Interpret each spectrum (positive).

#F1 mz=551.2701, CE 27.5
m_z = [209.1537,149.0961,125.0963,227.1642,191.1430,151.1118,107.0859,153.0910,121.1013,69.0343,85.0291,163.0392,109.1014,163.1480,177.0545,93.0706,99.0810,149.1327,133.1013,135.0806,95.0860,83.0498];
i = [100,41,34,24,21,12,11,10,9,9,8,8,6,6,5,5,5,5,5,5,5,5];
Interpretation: Composition C25H43O13+; not identified further. (p = 0.99).
Fragment ions: m/z 227.1642 C13H23O3+ | m/z 209.1537 C13H21O2+ | m/z 191.1430 C13H19O+ | m/z 177.0545 C10H9O3+ | m/z 163.1480 C12H19+ | m/z 163.0392 C9H7O3+ | m/z 153.0910 C9H13O2+ | m/z 151.1118 C10H15O+ | m/z 149.1327 C11H17+ | m/z 149.0961 C10H13O+ | m/z 135.0806 C9H11O+ | m/z 133.1013 C10H13+ | m/z 125.0963 C8H13O+ | m/z 121.1013 C9H13+ | m/z 109.1014 C8H13+ | m/z 107.0859 C8H11+ | m/z 99.0810 C6H11O+ | m/z 95.0860 C7H11+ | m/z 93.0706 C7H9+ | m/z 85.0291 C4H5O2+ | m/z 83.0498 C5H7O+ | m/z 69.0343 C4H5O+

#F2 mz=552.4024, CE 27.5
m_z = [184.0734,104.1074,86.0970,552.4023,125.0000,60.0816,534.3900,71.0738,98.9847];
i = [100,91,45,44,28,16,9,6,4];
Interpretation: Fragments are those of a lysophosphatidylcholine. Mass fits LPC 20:0, C28H58NO7P, as [M+H]+. Branching and the place of the chain on the backbone are not determined.
Fragment ions: m/z 552.4023 precursor | m/z 184.0734 C5H15NO4P+ | m/z 125.0000 C2H6O4P+ | m/z 104.1074 C5H14NO+ | m/z 98.9847 H4O4P+ | m/z 86.0970 C5H12N+ | m/z 60.0816 C3H10N+

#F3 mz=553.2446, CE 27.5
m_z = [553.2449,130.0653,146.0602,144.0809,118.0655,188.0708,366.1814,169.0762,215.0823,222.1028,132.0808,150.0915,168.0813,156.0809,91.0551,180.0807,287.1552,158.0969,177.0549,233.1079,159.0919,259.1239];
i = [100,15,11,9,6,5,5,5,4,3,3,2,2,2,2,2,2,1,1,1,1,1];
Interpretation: Ion C32H33N4O5+, likely [M+H]+ of C32H32N4O5; structure open. (p = 0.95).
Fragment ions: m/z 553.2449 precursor | m/z 366.1814 C21H24N3O3+ (C11H9NO2 lost) | m/z 287.1552 C20H19N2+ | m/z 259.1239 C18H15N2+ | m/z 233.1079 C16H13N2+ | m/z 222.1028 C14H12N3+ | m/z 215.0823 C12H11N2O2+ | m/z 188.0708 C11H10NO2+ | m/z 180.0807 C13H10N+ | m/z 177.0549 C10H9O3+ | m/z 169.0762 C11H9N2+ | m/z 168.0813 C12H10N+ | m/z 159.0919 C10H11N2+ | m/z 158.0969 C11H12N+ | m/z 156.0809 C11H10N+ | m/z 150.0915 C9H12NO+ | m/z 146.0602 C9H8NO+ | m/z 144.0809 C10H10N+ | m/z 132.0808 C9H10N+ | m/z 130.0653 C9H8N+ | m/z 118.0655 C8H8N+ | m/z 91.0551 C7H7+

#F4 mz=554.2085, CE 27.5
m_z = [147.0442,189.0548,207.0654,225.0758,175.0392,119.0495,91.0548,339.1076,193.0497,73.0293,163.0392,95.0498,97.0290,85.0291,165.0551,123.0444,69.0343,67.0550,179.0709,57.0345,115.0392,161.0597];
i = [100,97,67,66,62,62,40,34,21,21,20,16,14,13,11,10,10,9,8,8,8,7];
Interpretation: Ion C22H36NO15+, likely [M+NH4]+ of C22H32O15; structure open. (p = 0.95).
Fragment ions: m/z 225.0758 C11H13O5+ | m/z 207.0654 C11H11O4+ | m/z 193.0497 C10H9O4+ | m/z 189.0548 C11H9O3+ | m/z 179.0709 C10H11O3+ | m/z 175.0392 C10H7O3+ | m/z 165.0551 C9H9O3+ | m/z 163.0392 C9H7O3+ | m/z 161.0597 C10H9O2+ | m/z 147.0442 C9H7O2+ | m/z 123.0444 C7H7O2+ | m/z 119.0495 C8H7O+ | m/z 115.0392 C5H7O3+ | m/z 97.0290 C5H5O2+ | m/z 95.0498 C6H7O+ | m/z 91.0548 C7H7+ | m/z 85.0291 C4H5O2+ | m/z 73.0293 C3H5O2+ | m/z 69.0343 C4H5O+ | m/z 67.0550 C5H7+ | m/z 57.0345 C3H5O+

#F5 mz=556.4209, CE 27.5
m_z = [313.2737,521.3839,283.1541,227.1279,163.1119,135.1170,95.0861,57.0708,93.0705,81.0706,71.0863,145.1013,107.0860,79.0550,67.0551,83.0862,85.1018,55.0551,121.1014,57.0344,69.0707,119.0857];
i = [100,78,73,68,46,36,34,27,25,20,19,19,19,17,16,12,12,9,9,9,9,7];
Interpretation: Ion C31H58NO7+, likely [M+NH4]+ of C31H54O7; structure open. Likely class: Glycerolipids. (p = 0.98).
Fragment ions: m/z 521.3839 C31H53O6+ (H2O + NH3 lost) | m/z 313.2737 C19H37O3+ | m/z 283.1541 C15H23O5+ | m/z 227.1279 C12H19O4+ | m/z 163.1119 C11H15O+ | m/z 145.1013 C11H13+ | m/z 135.1170 C10H15+ | m/z 121.1014 C9H13+ | m/z 119.0857 C9H11+ | m/z 107.0860 C8H11+ | m/z 95.0861 C7H11+ | m/z 93.0705 C7H9+ | m/z 85.1018 C6H13+ | m/z 83.0862 C6H11+ | m/z 81.0706 C6H9+ | m/z 79.0550 C6H7+ | m/z 71.0863 C5H11+ | m/z 69.0707 C5H9+ | m/z 67.0551 C5H7+ | m/z 57.0708 C4H9+ | m/z 57.0344 C3H5O+ | m/z 55.0551 C4H7+

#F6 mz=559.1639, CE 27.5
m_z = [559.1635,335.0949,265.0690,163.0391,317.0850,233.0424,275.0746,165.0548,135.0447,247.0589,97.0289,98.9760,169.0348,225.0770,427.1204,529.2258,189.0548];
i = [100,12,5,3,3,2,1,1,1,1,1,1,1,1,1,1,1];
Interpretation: Ion C22H32NaO15+, likely [M+Na]+ of C22H32O15; structure open. (p = 0.96).
Fragment ions: m/z 559.1635 precursor | m/z 335.0949 C11H20NaO10+ | m/z 317.0850 C11H18NaO9+ | m/z 275.0746 C9H16NaO8+ | m/z 265.0690 C11H14NaO6+ | m/z 247.0589 C11H12NaO5+ | m/z 233.0424 C10H10NaO5+ | m/z 225.0770 C11H13O5+ | m/z 189.0548 C11H9O3+ | m/z 169.0348 C4H9O7+ | m/z 165.0548 C9H9O3+ | m/z 163.0391 C9H7O3+ | m/z 135.0447 C8H7O2+ | m/z 97.0289 C5H5O2+

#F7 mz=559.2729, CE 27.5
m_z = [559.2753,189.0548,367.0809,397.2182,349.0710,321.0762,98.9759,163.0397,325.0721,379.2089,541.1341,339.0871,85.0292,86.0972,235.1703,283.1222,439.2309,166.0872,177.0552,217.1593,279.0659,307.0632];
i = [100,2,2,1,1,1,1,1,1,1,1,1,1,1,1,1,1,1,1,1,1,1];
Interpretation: No annotation.

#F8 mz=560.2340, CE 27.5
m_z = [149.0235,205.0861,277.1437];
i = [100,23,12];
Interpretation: Ion C25H38NO13+, likely [M+NH4]+ of C25H34O13; structure open. (p = 0.98).
Fragment ions: m/z 277.1437 C16H21O4+ | m/z 205.0861 C12H13O3+ | m/z 149.0235 C8H5O3+

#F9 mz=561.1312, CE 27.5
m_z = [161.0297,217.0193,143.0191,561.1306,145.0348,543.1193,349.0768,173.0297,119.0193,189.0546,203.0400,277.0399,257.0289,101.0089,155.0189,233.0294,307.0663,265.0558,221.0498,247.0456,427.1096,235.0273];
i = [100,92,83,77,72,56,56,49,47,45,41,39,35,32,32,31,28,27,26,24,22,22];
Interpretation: C19H20F3N8O9+ fits the precursor and fragments; [M+H]+ of C19H19F3N8O9. Structure not assigned.
Fragment ions: m/z 561.1306 precursor | m/z 543.1193 C19H18F3N8O8+ (H2O lost) | m/z 173.0297 C3H9O8+ | m/z 155.0189 C3H7O7+ | m/z 143.0191 C2H7O7+

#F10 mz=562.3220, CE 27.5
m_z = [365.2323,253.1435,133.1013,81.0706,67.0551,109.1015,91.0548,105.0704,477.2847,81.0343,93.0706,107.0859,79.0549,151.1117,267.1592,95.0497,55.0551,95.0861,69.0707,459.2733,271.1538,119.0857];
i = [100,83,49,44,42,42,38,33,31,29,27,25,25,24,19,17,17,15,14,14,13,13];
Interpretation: Ion C27H48NO11+, likely [M+NH4]+ of C27H44O11; structure open. (p = 0.98).
Fragment ions: m/z 365.2323 C21H33O5+ (C6H15NO6 lost) | m/z 271.1538 C14H23O5+ | m/z 267.1592 C15H23O4+ | m/z 253.1435 C14H21O4+ | m/z 151.1117 C10H15O+ | m/z 133.1013 C10H13+ | m/z 119.0857 C9H11+ | m/z 109.1015 C8H13+ | m/z 107.0859 C8H11+ | m/z 105.0704 C8H9+ | m/z 95.0861 C7H11+ | m/z 95.0497 C6H7O+ | m/z 93.0706 C7H9+ | m/z 91.0548 C7H7+ | m/z 81.0706 C6H9+ | m/z 81.0343 C5H5O+ | m/z 79.0549 C6H7+ | m/z 69.0707 C5H9+ | m/z 67.0551 C5H7+ | m/z 55.0551 C4H7+

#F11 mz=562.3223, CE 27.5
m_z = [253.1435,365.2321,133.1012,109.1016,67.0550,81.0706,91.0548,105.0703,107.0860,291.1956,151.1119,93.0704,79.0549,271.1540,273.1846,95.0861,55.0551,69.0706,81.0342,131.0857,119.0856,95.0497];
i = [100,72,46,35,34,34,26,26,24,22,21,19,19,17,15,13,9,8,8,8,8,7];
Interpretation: Ion C27H48NO11+, likely [M+NH4]+ of C27H44O11; structure open. (p = 0.99).
Fragment ions: m/z 365.2321 C21H33O5+ (C6H15NO6 lost) | m/z 291.1956 C18H27O3+ | m/z 273.1846 C18H25O2+ | m/z 271.1540 C14H23O5+ | m/z 253.1435 C14H21O4+ | m/z 151.1119 C10H15O+ | m/z 133.1012 C10H13+ | m/z 131.0857 C10H11+ | m/z 119.0856 C9H11+ | m/z 109.1016 C8H13+ | m/z 107.0860 C8H11+ | m/z 105.0703 C8H9+ | m/z 95.0861 C7H11+ | m/z 95.0497 C6H7O+ | m/z 93.0704 C7H9+ | m/z 91.0548 C7H7+ | m/z 81.0706 C6H9+ | m/z 81.0342 C5H5O+ | m/z 79.0549 C6H7+ | m/z 69.0706 C5H9+ | m/z 67.0550 C5H7+ | m/z 55.0551 C4H7+

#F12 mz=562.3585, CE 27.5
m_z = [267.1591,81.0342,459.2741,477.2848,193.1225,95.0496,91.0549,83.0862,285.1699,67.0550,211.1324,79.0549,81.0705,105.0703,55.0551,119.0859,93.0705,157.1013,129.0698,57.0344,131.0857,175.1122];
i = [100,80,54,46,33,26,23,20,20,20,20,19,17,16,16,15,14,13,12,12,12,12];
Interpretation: Ion C28H52NO10+, likely [M+NH4]+ of C28H48O10; structure open. (p = 0.98).
Fragment ions: m/z 477.2848 C27H41O7+ (CH11NO3 lost) | m/z 459.2741 C27H39O6+ (CH13NO4 lost) | m/z 285.1699 C15H25O5+ | m/z 267.1591 C15H23O4+ | m/z 211.1324 C12H19O3+ | m/z 193.1225 C12H17O2+ | m/z 175.1122 C12H15O+ | m/z 157.1013 C12H13+ | m/z 131.0857 C10H11+ | m/z 129.0698 C10H9+ | m/z 119.0859 C9H11+ | m/z 105.0703 C8H9+ | m/z 95.0496 C6H7O+ | m/z 93.0705 C7H9+ | m/z 91.0549 C7H7+ | m/z 83.0862 C6H11+ | m/z 81.0705 C6H9+ | m/z 81.0342 C5H5O+ | m/z 79.0549 C6H7+ | m/z 67.0550 C5H7+ | m/z 57.0344 C3H5O+ | m/z 55.0551 C4H7+

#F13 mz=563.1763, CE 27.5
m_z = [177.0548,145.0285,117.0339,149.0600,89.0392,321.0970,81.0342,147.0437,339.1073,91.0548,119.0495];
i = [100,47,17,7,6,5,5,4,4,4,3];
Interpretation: Composition C27H31O13+; not identified further. (p = 0.98).
Fragment ions: m/z 339.1073 C16H19O8+ | m/z 321.0970 C16H17O7+ | m/z 177.0548 C10H9O3+ | m/z 149.0600 C9H9O2+ | m/z 147.0437 C9H7O2+ | m/z 145.0285 C9H5O2+ | m/z 117.0339 C8H5O+ | m/z 91.0548 C7H7+ | m/z 89.0392 C7H5+ | m/z 81.0342 C5H5O+

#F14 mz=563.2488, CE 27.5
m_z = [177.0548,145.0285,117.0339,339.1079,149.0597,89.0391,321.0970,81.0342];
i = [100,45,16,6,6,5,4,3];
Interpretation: Composition C29H39O11+; not identified further. (p = 1.00).
Fragment ions: m/z 339.1079 C16H19O8+ | m/z 321.0970 C16H17O7+ | m/z 177.0548 C10H9O3+ | m/z 149.0597 C9H9O2+ | m/z 145.0285 C9H5O2+ | m/z 117.0339 C8H5O+ | m/z 89.0391 C7H5+

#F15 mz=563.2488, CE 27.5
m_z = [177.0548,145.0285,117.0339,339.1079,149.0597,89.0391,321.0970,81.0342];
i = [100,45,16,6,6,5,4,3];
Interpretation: Composition C29H39O11+; not identified further. (p = 1.00).
Fragment ions: m/z 339.1079 C16H19O8+ | m/z 321.0970 C16H17O7+ | m/z 177.0548 C10H9O3+ | m/z 149.0597 C9H9O2+ | m/z 145.0285 C9H5O2+ | m/z 117.0339 C8H5O+ | m/z 89.0391 C7H5+

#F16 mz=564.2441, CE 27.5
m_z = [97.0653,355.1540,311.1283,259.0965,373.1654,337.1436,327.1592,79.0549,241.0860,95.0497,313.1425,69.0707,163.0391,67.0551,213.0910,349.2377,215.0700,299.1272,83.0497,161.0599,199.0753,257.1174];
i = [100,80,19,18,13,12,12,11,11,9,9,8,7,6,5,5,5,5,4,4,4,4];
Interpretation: Ion C28H38NO11+, likely [M+NH4]+ of C28H34O11; structure open. (p = 0.98).
Fragment ions: m/z 373.1654 C21H25O6+ (C7H13NO5 lost) | m/z 355.1540 C21H23O5+ | m/z 349.2377 C21H33O4+ | m/z 337.1436 C21H21O4+ | m/z 327.1592 C20H23O4+ | m/z 311.1283 C19H19O4+ | m/z 259.0965 C15H15O4+ | m/z 241.0860 C15H13O3+ | m/z 215.0700 C13H11O3+ | m/z 213.0910 C14H13O2+ | m/z 163.0391 C9H7O3+ | m/z 161.0599 C10H9O2+ | m/z 97.0653 C6H9O+ | m/z 95.0497 C6H7O+ | m/z 83.0497 C5H7O+ | m/z 79.0549 C6H7+ | m/z 69.0707 C5H9+ | m/z 67.0551 C5H7+

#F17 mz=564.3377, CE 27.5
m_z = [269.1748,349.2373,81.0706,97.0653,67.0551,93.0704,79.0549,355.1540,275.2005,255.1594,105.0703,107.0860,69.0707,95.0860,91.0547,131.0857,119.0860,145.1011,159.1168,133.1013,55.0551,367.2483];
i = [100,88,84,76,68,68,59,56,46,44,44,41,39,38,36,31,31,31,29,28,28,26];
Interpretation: Ion C27H50NO11+, likely [M+NH4]+ of C27H46O11; structure open. (p = 0.94).
Fragment ions: m/z 367.2483 C21H35O5+ (C6H15NO6 lost) | m/z 275.2005 C18H27O2+ | m/z 269.1748 C15H25O4+ | m/z 255.1594 C14H23O4+ | m/z 159.1168 C12H15+ | m/z 145.1011 C11H13+ | m/z 133.1013 C10H13+ | m/z 131.0857 C10H11+ | m/z 119.0860 C9H11+ | m/z 107.0860 C8H11+ | m/z 105.0703 C8H9+ | m/z 97.0653 C6H9O+ | m/z 95.0860 C7H11+ | m/z 93.0704 C7H9+ | m/z 91.0547 C7H7+ | m/z 81.0706 C6H9+ | m/z 79.0549 C6H7+ | m/z 69.0707 C5H9+ | m/z 67.0551 C5H7+ | m/z 55.0551 C4H7+

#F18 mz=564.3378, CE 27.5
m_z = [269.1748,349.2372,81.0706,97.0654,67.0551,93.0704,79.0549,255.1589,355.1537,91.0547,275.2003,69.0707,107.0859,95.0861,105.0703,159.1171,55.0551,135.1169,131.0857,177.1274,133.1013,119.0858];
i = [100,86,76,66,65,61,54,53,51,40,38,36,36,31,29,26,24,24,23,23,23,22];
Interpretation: Ion C27H50NO11+, likely [M+NH4]+ of C27H46O11; structure open. (p = 0.94).
Fragment ions: m/z 275.2003 C18H27O2+ | m/z 269.1748 C15H25O4+ | m/z 255.1589 C14H23O4+ | m/z 177.1274 C12H17O+ | m/z 159.1171 C12H15+ | m/z 135.1169 C10H15+ | m/z 133.1013 C10H13+ | m/z 131.0857 C10H11+ | m/z 119.0858 C9H11+ | m/z 107.0859 C8H11+ | m/z 105.0703 C8H9+ | m/z 97.0654 C6H9O+ | m/z 95.0861 C7H11+ | m/z 93.0704 C7H9+ | m/z 91.0547 C7H7+ | m/z 81.0706 C6H9+ | m/z 79.0549 C6H7+ | m/z 69.0707 C5H9+ | m/z 67.0551 C5H7+ | m/z 55.0551 C4H7+

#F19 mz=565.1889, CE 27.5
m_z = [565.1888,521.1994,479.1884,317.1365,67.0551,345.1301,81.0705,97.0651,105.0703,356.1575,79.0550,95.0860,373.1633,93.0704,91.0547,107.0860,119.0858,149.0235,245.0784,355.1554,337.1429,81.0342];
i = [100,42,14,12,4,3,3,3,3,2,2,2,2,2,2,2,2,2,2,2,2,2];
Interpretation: Ion C25H34NaO13+, likely [M+Na]+ of C25H34O13; structure open. (p = 0.93).
Fragment ions: m/z 565.1888 precursor | m/z 521.1994 C24H34NaO11+ (CO2 lost) | m/z 373.1633 C19H26NaO6+ (C6H8O7 lost) | m/z 355.1554 C21H23O5+ | m/z 337.1429 C19H22NaO4+ | m/z 317.1365 C16H22NaO5+ | m/z 245.0784 C12H14NaO4+ | m/z 149.0235 C8H5O3+ | m/z 119.0858 C9H11+ | m/z 107.0860 C8H11+ | m/z 105.0703 C8H9+ | m/z 97.0651 C6H9O+ | m/z 95.0860 C7H11+ | m/z 93.0704 C7H9+ | m/z 91.0547 C7H7+ | m/z 81.0705 C6H9+ | m/z 79.0550 C6H7+ | m/z 67.0551 C5H7+

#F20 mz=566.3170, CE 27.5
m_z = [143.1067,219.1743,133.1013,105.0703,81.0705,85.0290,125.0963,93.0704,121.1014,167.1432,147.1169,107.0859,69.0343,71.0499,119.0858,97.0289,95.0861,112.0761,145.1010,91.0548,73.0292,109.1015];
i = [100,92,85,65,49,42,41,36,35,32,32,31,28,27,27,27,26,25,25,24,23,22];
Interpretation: Composition C26H48NO12+; not identified further. (p = 0.99).
Fragment ions: m/z 219.1743 C15H23O+ | m/z 167.1432 C11H19O+ | m/z 147.1169 C11H15+ | m/z 145.1010 C11H13+ | m/z 143.1067 C8H15O2+ | m/z 133.1013 C10H13+ | m/z 125.0963 C8H13O+ | m/z 121.1014 C9H13+ | m/z 119.0858 C9H11+ | m/z 109.1015 C8H13+ | m/z 107.0859 C8H11+ | m/z 105.0703 C8H9+ | m/z 97.0289 C5H5O2+ | m/z 95.0861 C7H11+ | m/z 93.0704 C7H9+ | m/z 91.0548 C7H7+ | m/z 85.0290 C4H5O2+ | m/z 81.0705 C6H9+ | m/z 73.0292 C3H5O2+ | m/z 71.0499 C4H7O+ | m/z 69.0343 C4H5O+

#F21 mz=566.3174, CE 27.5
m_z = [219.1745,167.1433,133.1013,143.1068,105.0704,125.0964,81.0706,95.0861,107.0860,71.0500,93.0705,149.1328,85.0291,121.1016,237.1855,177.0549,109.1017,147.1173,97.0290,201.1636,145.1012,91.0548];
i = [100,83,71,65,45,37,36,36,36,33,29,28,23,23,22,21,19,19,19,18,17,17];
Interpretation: Ion C26H48NO12+, likely [M+NH4]+ of C26H44O12; structure open. (p = 0.98).
Fragment ions: m/z 237.1855 C15H25O2+ | m/z 219.1745 C15H23O+ | m/z 201.1636 C15H21+ | m/z 177.0549 C10H9O3+ | m/z 167.1433 C11H19O+ | m/z 149.1328 C11H17+ | m/z 147.1173 C11H15+ | m/z 145.1012 C11H13+ | m/z 143.1068 C8H15O2+ | m/z 133.1013 C10H13+ | m/z 125.0964 C8H13O+ | m/z 121.1016 C9H13+ | m/z 109.1017 C8H13+ | m/z 107.0860 C8H11+ | m/z 105.0704 C8H9+ | m/z 97.0290 C5H5O2+ | m/z 95.0861 C7H11+ | m/z 93.0705 C7H9+ | m/z 91.0548 C7H7+ | m/z 85.0291 C4H5O2+ | m/z 81.0706 C6H9+ | m/z 71.0500 C4H7O+

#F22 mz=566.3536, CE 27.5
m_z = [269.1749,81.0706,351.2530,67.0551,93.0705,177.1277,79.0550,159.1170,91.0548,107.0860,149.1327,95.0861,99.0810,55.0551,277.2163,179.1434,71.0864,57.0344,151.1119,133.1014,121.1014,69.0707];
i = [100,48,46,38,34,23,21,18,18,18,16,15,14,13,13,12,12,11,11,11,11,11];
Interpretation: Ion C27H52NO11+, likely [M+NH4]+ of C27H48O11; structure open. (p = 0.96).
Fragment ions: m/z 277.2163 C18H29O2+ | m/z 269.1749 C15H25O4+ | m/z 179.1434 C12H19O+ | m/z 177.1277 C12H17O+ | m/z 159.1170 C12H15+ | m/z 151.1119 C10H15O+ | m/z 149.1327 C11H17+ | m/z 133.1014 C10H13+ | m/z 121.1014 C9H13+ | m/z 107.0860 C8H11+ | m/z 99.0810 C6H11O+ | m/z 95.0861 C7H11+ | m/z 93.0705 C7H9+ | m/z 91.0548 C7H7+ | m/z 81.0706 C6H9+ | m/z 79.0550 C6H7+ | m/z 71.0864 C5H11+ | m/z 69.0707 C5H9+ | m/z 67.0551 C5H7+ | m/z 57.0344 C3H5O+ | m/z 55.0551 C4H7+

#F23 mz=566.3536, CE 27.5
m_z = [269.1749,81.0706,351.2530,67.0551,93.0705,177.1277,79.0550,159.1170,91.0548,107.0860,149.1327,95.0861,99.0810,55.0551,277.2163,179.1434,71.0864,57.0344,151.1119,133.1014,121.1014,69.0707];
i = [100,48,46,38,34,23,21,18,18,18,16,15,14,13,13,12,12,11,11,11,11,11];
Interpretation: Ion C27H52NO11+, likely [M+NH4]+ of C27H48O11; structure open. (p = 0.96).
Fragment ions: m/z 277.2163 C18H29O2+ | m/z 269.1749 C15H25O4+ | m/z 179.1434 C12H19O+ | m/z 177.1277 C12H17O+ | m/z 159.1170 C12H15+ | m/z 151.1119 C10H15O+ | m/z 149.1327 C11H17+ | m/z 133.1014 C10H13+ | m/z 121.1014 C9H13+ | m/z 107.0860 C8H11+ | m/z 99.0810 C6H11O+ | m/z 95.0861 C7H11+ | m/z 93.0705 C7H9+ | m/z 91.0548 C7H7+ | m/z 81.0706 C6H9+ | m/z 79.0550 C6H7+ | m/z 71.0864 C5H11+ | m/z 69.0707 C5H9+ | m/z 67.0551 C5H7+ | m/z 57.0344 C3H5O+ | m/z 55.0551 C4H7+

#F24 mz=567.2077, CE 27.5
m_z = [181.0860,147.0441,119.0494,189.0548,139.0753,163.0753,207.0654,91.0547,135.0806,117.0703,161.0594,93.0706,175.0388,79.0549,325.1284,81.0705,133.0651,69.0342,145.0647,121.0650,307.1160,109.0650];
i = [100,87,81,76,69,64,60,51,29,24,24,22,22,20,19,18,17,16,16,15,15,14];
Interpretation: Ion C27H35O13+, likely [M+H]+ of C27H34O13; structure open. Likely class: Prenol lipids. (p = 0.72).
Fragment ions: m/z 325.1284 C16H21O7+ | m/z 207.0654 C11H11O4+ | m/z 189.0548 C11H9O3+ | m/z 181.0860 C10H13O3+ | m/z 175.0388 C10H7O3+ | m/z 163.0753 C10H11O2+ | m/z 161.0594 C10H9O2+ | m/z 147.0441 C9H7O2+ | m/z 145.0647 C10H9O+ | m/z 139.0753 C8H11O2+ | m/z 135.0806 C9H11O+ | m/z 133.0651 C9H9O+ | m/z 121.0650 C8H9O+ | m/z 119.0494 C8H7O+ | m/z 117.0703 C9H9+ | m/z 109.0650 C7H9O+ | m/z 93.0706 C7H9+ | m/z 91.0547 C7H7+ | m/z 81.0705 C6H9+ | m/z 79.0549 C6H7+ | m/z 69.0342 C4H5O+

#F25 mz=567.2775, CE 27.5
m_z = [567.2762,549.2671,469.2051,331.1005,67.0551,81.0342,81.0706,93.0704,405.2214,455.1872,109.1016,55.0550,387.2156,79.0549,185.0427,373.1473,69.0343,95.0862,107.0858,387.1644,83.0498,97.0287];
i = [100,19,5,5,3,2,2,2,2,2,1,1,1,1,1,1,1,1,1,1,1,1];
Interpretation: Ion C27H44NaO11+, likely [M+Na]+ of C27H44O11; structure open. (p = 0.96).
Fragment ions: m/z 567.2762 precursor | m/z 549.2671 C27H42NaO10+ (H2O lost) | m/z 469.2051 C21H34NaO10+ (C6H10O lost) | m/z 387.2156 C21H32NaO5+ (C6H12O6 lost) | m/z 387.1644 C16H28NaO9+ (C11H16O2 lost) | m/z 373.1473 C15H26NaO9+ (C12H18O2 lost) | m/z 331.1005 C12H20NaO9+ | m/z 185.0427 C6H10NaO5+ | m/z 109.1016 C8H13+ | m/z 107.0858 C8H11+ | m/z 95.0862 C7H11+ | m/z 93.0704 C7H9+ | m/z 81.0706 C6H9+ | m/z 81.0342 C5H5O+ | m/z 79.0549 C6H7+ | m/z 69.0343 C4H5O+ | m/z 67.0551 C5H7+ | m/z 55.0550 C4H7+

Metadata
Organism listed for the study: Gardenia jasminoides
Acquired on: Q Exactive
Project: Reference metabolome of Gardenia jasminoides, several tissues, redundant spectra removed
